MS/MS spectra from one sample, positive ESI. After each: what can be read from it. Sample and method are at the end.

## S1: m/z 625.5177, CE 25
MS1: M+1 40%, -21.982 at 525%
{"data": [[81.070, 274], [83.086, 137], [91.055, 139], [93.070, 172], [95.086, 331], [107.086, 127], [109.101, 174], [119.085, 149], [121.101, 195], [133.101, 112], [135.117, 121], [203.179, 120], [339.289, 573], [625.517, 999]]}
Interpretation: Likely formula C41H70O5 ([M+H-H2O]+, ion C41H69O4+). Class: Glycerolipids. tR 981 s.
Peak formulas, by exact mass: 625.517 = C41H69O4+ (precursor); 339.289 = C21H39O3+; 203.179 = C15H23+; 135.117 = C10H15+; 133.101 = C10H13+; 121.101 = C9H13+; 119.085 = C9H11+; 109.101 = C8H13+; 107.086 = C8H11+; 95.086 = C7H11+; 93.070 = C7H9+; 91.055 = C7H7+; 83.086 = C6H11+; 81.070 = C6H9+

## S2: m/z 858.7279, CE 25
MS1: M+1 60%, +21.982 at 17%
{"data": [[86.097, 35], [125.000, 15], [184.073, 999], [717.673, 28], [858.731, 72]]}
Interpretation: [M+H]+ of PC O-42:1, C50H100NO7P. tR 959 s.
Peak formulas, by exact mass: 858.731 = C50H101NO7P+ (precursor); 184.073 = C5H15NO4P+

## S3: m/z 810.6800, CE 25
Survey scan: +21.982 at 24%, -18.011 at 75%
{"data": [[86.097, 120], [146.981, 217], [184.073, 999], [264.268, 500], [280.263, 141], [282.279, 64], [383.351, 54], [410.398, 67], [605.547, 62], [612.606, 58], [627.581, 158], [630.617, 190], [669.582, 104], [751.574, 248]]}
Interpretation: Lipid: HexCer 18:1;O2/24:1 (C48H91NO8, [M+H]+). tR 757 s.
Peak formulas, by exact mass: 630.617 = C42H80NO2+; 282.279 = C18H36NO+; 280.263 = C18H34NO+; 264.268 = C18H34N+

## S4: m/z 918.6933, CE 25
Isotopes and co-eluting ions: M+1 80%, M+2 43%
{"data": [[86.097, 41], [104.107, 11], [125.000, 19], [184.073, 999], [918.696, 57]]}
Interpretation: Likely formula C54H96NO8P ([M+H]+, ion C54H97NO8P+). Class: Glycerophospholipids. tR 772 s.
Peak formulas, by exact mass: 918.696 = C54H97NO8P+ (precursor); 184.073 = C5H15NO4P+; 86.097 = C5H12N+

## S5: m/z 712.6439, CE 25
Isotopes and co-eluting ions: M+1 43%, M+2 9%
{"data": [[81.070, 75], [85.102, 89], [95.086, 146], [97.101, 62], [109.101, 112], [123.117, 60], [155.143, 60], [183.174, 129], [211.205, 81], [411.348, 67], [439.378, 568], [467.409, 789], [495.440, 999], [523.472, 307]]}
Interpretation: Lipid: TG 40:0 (C43H82O6, [M+NH4]+). tR 949 s.
Peak formulas, by exact mass: 523.472 = C33H63O4+; 495.440 = C31H59O4+; 467.409 = C29H55O4+; 439.378 = C27H51O4+; 411.348 = C25H47O4+; 183.174 = C12H23O+; 155.143 = C10H19O+; 123.117 = C9H15+; 109.101 = C8H13+; 97.101 = C7H13+; 95.086 = C7H11+; 85.102 = C6H13+; 81.070 = C6H9+

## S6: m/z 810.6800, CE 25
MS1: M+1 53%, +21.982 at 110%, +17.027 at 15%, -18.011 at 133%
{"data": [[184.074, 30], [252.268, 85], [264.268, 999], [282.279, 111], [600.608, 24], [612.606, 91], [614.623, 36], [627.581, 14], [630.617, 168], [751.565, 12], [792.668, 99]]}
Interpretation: Head-group and chain ions give hexosylceramide: HexCer 18:1;O2/24:1, C48H91NO8, [M+H]+. tR 788 s.
Peak formulas, by exact mass: 630.617 = C42H80NO2+; 282.279 = C18H36NO+; 264.268 = C18H34N+; 252.268 = C17H34N+

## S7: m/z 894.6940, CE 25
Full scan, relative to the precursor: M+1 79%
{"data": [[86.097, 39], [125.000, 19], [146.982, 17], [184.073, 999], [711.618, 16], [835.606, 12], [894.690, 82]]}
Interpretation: Lipid: PC 44:4 (C52H96NO8P, [M+H]+). tR 834 s.
Peak formulas, by exact mass: 894.690 = C52H97NO8P+ (precursor); 184.073 = C5H15NO4P+

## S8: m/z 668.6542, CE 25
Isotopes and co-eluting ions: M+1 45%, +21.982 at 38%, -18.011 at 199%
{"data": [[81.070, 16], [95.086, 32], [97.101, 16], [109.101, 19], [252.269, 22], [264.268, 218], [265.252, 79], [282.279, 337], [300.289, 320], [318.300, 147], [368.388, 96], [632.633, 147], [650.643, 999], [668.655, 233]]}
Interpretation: Likely formula C42H85NO4 ([M+H]+, ion C42H86NO4+). Class: Sphingolipids. tR 878 s.
Peak formulas, by exact mass: 668.655 = C42H86NO4+ (precursor); 650.643 = C42H84NO3+ (H2O lost); 632.633 = C42H82NO2+ (2 H2O lost); 368.388 = C24H50NO+; 318.300 = C18H40NO3+; 300.289 = C18H38NO2+; 282.279 = C18H36NO+; 265.252 = C18H33O+; 264.268 = C18H34N+

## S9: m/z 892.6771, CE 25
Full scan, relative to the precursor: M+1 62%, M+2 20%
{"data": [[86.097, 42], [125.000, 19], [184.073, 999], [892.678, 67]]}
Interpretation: [M+H]+ of PC 44:5, C52H94NO8P. tR 770 s.
Peak formulas, by exact mass: 892.678 = C52H95NO8P+ (precursor); 184.073 = C5H15NO4P+; 86.097 = C5H12N+

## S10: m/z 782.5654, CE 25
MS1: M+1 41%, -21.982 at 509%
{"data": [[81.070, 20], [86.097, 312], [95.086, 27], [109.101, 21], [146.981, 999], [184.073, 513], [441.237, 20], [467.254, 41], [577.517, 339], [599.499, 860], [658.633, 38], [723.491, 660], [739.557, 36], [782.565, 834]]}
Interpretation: [M+Na]+ of PC 34:1, C42H82NO8P. tR 838 s.
Peak formulas, by exact mass: 782.565 = C42H82NNaO8P+ (precursor); 577.517 = C35H70NaO4+; 467.254 = C23H41NaO6P+; 146.981 = C2H5NaO4P+; 86.097 = C5H12N+

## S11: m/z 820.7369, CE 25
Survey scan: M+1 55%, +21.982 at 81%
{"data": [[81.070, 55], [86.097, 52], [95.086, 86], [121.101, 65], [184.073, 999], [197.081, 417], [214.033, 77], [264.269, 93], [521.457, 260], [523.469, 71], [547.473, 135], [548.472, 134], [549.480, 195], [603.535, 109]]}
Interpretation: triacylglycerol; TG 48:2; C51H94O6; [M+NH4]+. tR 984 s.
Peak formulas, by exact mass: 603.535 = C39H71O4+; 547.473 = C35H63O4+; 521.457 = C33H61O4+; 264.269 = C18H34N+; 197.081 = C10H13O4+; 121.101 = C9H13+; 95.086 = C7H11+; 81.070 = C6H9+

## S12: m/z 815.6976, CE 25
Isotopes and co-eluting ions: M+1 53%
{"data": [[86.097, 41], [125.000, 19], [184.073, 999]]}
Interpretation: [M+H]+ of SM 42:1;O2, C47H95N2O6P. tR 829 s.
Peak formulas, by exact mass: 184.073 = C5H15NO4P+; 86.097 = C5H12N+

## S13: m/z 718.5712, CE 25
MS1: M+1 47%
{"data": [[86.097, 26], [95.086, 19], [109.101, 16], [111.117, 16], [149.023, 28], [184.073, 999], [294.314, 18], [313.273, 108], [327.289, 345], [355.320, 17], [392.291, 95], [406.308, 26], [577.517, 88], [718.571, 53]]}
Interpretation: [M+H]+ of PC O-32:1, C40H80NO7P (rule-based lipid annotation). tR 771 s.
Peak formulas, by exact mass: 718.571 = C40H81NO7P+ (precursor); 327.289 = C20H39O3+; 184.073 = C5H15NO4P+

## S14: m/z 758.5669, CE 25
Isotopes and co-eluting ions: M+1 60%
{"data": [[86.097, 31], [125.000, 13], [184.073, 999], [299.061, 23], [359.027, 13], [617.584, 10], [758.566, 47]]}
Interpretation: phosphatidylcholine; PC 34:2; C42H80NO8P; [M+H]+. tR 787 s.
Peak formulas, by exact mass: 758.566 = C42H81NO8P+ (precursor); 184.073 = C5H15NO4P+

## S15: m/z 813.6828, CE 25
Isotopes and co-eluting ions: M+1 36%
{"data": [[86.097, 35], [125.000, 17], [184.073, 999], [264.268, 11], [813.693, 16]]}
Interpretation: Likely formula C47H93N2O6P ([M+H]+, ion C47H94N2O6P+). Class: Sphingolipids. tR 907 s.
Peak formulas, by exact mass: 813.693 = C47H94N2O6P+ (precursor); 184.073 = C5H15NO4P+

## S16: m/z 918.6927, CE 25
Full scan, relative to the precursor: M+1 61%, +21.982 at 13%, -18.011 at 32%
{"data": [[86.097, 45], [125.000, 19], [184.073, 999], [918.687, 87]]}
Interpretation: Likely formula C54H96NO8P ([M+H]+, ion C54H97NO8P+). Class: Glycerophospholipids. tR 812 s.
Peak formulas, by exact mass: 918.687 = C54H97NO8P+ (precursor); 184.073 = C5H15NO4P+; 86.097 = C5H12N+

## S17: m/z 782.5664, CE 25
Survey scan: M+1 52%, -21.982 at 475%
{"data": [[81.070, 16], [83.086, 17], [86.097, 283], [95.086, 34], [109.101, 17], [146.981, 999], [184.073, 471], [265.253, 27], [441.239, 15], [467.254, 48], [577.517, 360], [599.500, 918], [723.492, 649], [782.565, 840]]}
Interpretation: [M+Na]+ of PC 34:1, C42H82NO8P. tR 918 s.
Peak formulas, by exact mass: 782.565 = C42H82NNaO8P+ (precursor); 723.492 = C39H73NaO8P+ (C3H9N lost); 599.500 = C37H68NaO4+; 577.517 = C35H70NaO4+; 467.254 = C23H41NaO6P+; 146.981 = C2H5NaO4P+; 86.097 = C5H12N+

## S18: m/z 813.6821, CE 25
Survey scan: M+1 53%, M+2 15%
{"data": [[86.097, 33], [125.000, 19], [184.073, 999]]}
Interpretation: Likely formula C47H93N2O6P ([M+H]+, ion C47H94N2O6P+). Class: Sphingolipids. tR 760 s.
Peak formulas, by exact mass: 184.073 = C5H15NO4P+

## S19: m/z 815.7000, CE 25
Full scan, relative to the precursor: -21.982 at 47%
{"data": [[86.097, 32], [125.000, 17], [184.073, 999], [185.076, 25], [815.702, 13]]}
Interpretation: [M+H]+ of SM 42:1;O2, C47H95N2O6P. tR 963 s.
Peak formulas, by exact mass: 815.702 = C47H96N2O6P+ (precursor); 184.073 = C5H15NO4P+

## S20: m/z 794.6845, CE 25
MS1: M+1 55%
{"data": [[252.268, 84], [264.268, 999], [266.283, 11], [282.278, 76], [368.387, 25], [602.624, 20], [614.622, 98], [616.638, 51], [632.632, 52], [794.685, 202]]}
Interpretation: Likely formula C48H93NO8 ([M+H-H2O]+, ion C48H92NO7+). Class: Sphingolipids. tR 854 s.
Peak formulas, by exact mass: 794.685 = C48H92NO7+ (precursor); 616.638 = C42H82NO+; 614.622 = C42H80NO+; 282.278 = C18H36NO+; 264.268 = C18H34N+; 252.268 = C17H34N+

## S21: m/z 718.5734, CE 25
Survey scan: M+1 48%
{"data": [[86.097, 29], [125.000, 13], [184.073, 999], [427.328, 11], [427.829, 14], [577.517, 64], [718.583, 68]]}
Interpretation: ether phosphatidylcholine; PC O-32:1; C40H80NO7P; [M+H]+. tR 826 s.
Peak formulas, by exact mass: 718.583 = C40H81NO7P+ (precursor); 184.073 = C5H15NO4P+

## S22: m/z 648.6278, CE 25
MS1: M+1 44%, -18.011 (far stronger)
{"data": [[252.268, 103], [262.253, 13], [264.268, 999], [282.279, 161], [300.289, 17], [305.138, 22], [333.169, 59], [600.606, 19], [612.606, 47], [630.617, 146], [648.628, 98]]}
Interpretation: ceramide; Cer 18:1;O2/24:1; C42H81NO3; [M+H]+. Double-bond positions are not determined. tR 759 s.
Peak formulas, by exact mass: 648.628 = C42H82NO3+ (precursor); 630.617 = C42H80NO2+ (H2O lost); 282.279 = C18H36NO+; 264.268 = C18H34N+; 252.268 = C17H34N+

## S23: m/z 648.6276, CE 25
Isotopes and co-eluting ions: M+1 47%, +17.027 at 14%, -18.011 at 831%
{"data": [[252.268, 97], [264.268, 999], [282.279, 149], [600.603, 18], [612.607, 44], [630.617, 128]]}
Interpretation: ceramide; Cer 18:1;O2/24:1; C42H81NO3; [M+H]+. tR 783 s.
Peak formulas, by exact mass: 630.617 = C42H80NO2+ (H2O lost); 612.607 = C42H78NO+ (2 H2O lost); 282.279 = C18H36NO+; 264.268 = C18H34N+; 252.268 = C17H34N+

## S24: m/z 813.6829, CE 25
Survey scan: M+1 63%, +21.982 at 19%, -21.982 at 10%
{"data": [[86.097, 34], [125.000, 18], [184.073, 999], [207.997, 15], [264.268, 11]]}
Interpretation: sphingomyelin; SM 42:2;O2; C47H93N2O6P; [M+H]+. tR 933 s.
Peak formulas, by exact mass: 184.073 = C5H15NO4P+

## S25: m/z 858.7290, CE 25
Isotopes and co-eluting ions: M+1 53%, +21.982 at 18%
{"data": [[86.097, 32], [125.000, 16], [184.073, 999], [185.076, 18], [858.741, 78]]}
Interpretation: [M+H]+ of PC O-42:1, C50H100NO7P. tR 922 s.
Peak formulas, by exact mass: 858.741 = C50H101NO7P+ (precursor); 184.073 = C5H15NO4P+

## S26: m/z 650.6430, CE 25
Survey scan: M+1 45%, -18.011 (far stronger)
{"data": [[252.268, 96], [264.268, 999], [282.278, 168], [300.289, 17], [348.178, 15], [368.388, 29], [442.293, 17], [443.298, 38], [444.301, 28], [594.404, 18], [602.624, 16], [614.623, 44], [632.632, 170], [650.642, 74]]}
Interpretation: Level 3: Cer 18:1;O2/24:0 | C42H83NO3 | [M+H]+. tR 825 s.
Peak formulas, by exact mass: 650.642 = C42H84NO3+ (precursor); 614.623 = C42H80NO+ (2 H2O lost); 282.278 = C18H36NO+; 264.268 = C18H34N+; 252.268 = C17H34N+

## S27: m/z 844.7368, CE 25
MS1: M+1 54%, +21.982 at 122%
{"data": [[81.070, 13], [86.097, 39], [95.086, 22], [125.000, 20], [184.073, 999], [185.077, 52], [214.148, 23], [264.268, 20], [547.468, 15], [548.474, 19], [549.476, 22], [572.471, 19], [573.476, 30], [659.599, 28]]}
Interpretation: No confident match or formula. tR 968 s.

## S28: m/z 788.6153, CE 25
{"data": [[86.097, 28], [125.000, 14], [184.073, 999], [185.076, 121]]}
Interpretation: Likely formula C44H86NO8P ([M+H]+, ion C44H87NO8P+). Class: Glycerophospholipids. tR 765 s.
Peak formulas, by exact mass: 184.073 = C5H15NO4P+

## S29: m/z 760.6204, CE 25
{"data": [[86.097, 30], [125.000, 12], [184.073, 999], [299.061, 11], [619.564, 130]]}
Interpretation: [M+H]+ of PC O-35:1, C43H86NO7P. tR 753 s.
Peak formulas, by exact mass: 184.073 = C5H15NO4P+

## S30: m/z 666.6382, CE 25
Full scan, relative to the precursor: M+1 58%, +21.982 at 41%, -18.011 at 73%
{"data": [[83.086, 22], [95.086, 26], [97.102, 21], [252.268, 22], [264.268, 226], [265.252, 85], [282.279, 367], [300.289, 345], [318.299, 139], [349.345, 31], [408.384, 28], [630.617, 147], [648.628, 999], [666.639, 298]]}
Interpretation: Likely formula C42H83NO4 ([M+H]+, ion C42H84NO4+). Class: Sphingolipids. tR 808 s.
Peak formulas, by exact mass: 666.639 = C42H84NO4+ (precursor); 648.628 = C42H82NO3+ (H2O lost); 630.617 = C42H80NO2+ (2 H2O lost); 300.289 = C18H38NO2+; 282.279 = C18H36NO+; 264.268 = C18H34N+

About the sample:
Sample origin: Homo sapiens
Instrument: ABI Sciex 6600 TripleTOF
Sample: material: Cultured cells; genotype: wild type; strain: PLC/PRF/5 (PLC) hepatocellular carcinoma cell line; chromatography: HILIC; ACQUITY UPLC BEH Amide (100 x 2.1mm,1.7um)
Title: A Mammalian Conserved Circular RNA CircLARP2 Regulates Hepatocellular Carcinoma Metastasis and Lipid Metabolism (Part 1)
